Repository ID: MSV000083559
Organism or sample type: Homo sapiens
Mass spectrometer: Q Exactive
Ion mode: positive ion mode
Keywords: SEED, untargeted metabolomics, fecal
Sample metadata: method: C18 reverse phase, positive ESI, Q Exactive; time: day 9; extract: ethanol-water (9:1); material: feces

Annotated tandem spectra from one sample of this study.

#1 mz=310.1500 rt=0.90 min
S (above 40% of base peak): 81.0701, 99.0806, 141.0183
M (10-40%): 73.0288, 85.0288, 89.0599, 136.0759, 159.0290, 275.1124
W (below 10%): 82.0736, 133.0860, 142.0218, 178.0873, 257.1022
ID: Likely formula C12H20O8 ([M+NH4]+, ion C12H24NO8+). (p = 0.97).
Structure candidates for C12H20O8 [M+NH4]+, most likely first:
  O=C(O)C1OC(OC2CCCCC2O)C(O)C(O)C1O (0.10)
  O=C(O)C1OC(OC2CCC(O)CC2)C(O)C(O)C1O (in silico) (0.04)
  none of these (0.86)
Peaks:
  275.1124 C12H19O7+
  257.1022 C12H17O6+
  178.0873 C10H12NO2+
  159.0290 C6H7O5+
  141.0183 C6H5O4+
  133.0860 C6H13O3+
  99.0806 C6H11O+
  89.0599 C4H9O2+
  85.0288 C4H5O2+
  81.0701 C6H9+
  73.0288 C3H5O2+

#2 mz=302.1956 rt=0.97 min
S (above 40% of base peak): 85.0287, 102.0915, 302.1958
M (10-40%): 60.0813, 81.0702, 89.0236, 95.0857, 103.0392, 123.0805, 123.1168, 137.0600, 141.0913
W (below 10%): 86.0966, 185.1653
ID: [M+H]+ of CAR 8:1;O, C15H27NO5 (rule-based lipid annotation).
Peaks:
  302.1958 C15H28NO5+ (precursor)
  141.0913 C8H13O2+
  137.0600 C8H9O2+
  123.1168 C9H15+
  123.0805 C8H11O+
  103.0392 C4H7O3+
  102.0915 C5H12NO+
  95.0857 C7H11+
  89.0236 C3H5O3+
  86.0966 C5H12N+
  85.0287 C4H5O2+
  81.0702 C6H9+
  60.0813 C3H10N+

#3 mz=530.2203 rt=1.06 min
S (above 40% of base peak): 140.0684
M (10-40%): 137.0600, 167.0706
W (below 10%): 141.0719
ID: Unassigned.

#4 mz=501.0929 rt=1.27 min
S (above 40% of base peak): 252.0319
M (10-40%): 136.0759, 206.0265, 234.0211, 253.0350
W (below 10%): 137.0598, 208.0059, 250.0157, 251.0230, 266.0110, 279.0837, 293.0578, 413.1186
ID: No confident match or formula.

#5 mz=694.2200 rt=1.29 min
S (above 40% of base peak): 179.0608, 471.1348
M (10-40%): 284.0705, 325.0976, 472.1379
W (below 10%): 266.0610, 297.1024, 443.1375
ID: Unknown.

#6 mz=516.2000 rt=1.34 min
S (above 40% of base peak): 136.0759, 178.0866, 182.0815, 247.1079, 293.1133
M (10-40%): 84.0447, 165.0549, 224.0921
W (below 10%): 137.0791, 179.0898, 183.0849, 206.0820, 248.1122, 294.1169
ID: Likely formula C25H29N3O9 ([M+H]+, ion C25H30N3O9+). Class: Carboxylic acids and derivatives. (p = 0.99).
Peaks:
  293.1133 C14H17N2O5+
  247.1079 C13H15N2O3+
  224.0921 C11H14NO4+
  206.0820 C11H12NO3+
  182.0815 C9H12NO3+
  178.0866 C10H12NO2+
  165.0549 C9H9O3+
  136.0759 C8H10NO+
  84.0447 C4H6NO+

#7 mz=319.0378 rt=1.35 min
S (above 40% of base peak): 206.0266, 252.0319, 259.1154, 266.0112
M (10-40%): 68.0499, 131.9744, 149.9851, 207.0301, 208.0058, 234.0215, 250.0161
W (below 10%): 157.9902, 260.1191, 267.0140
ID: Not annotated.

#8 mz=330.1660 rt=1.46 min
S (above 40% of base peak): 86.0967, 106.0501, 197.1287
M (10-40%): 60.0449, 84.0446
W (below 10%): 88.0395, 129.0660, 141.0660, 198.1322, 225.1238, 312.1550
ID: Composition C14H24N3O6+; not identified further. Class: Carboxylic acids and derivatives. (p = 1.00).
Structure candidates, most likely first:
  Glu-Leu-Ser, CC(C)CC(NC(=O)C(N)CCC(=O)O)C(=O)NC(CO)C(=O)O as [M+H-H2O]+ (0.12)
  CC(C)CC(NC(=O)C1CCC(=O)N1)C(=O)NC(CO)C(=O)O as [M+H]+ (in silico) (0.07)
  Glu-Ile-Ser, CCC(C)C(NC(=O)C(N)CCC(=O)O)C(=O)NC(CO)C(=O)O as [M+H-H2O]+ (0.04)
  none of these (0.77)
Peaks:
  312.1550 C14H22N3O5+
  225.1238 C11H17N2O3+
  197.1287 C10H17N2O2+
  141.0660 C6H9N2O2+
  129.0660 C5H9N2O2+
  106.0501 C3H8NO3+
  88.0395 C3H6NO2+
  86.0967 C5H12N+
  84.0446 C4H6NO+
  60.0449 C2H6NO+
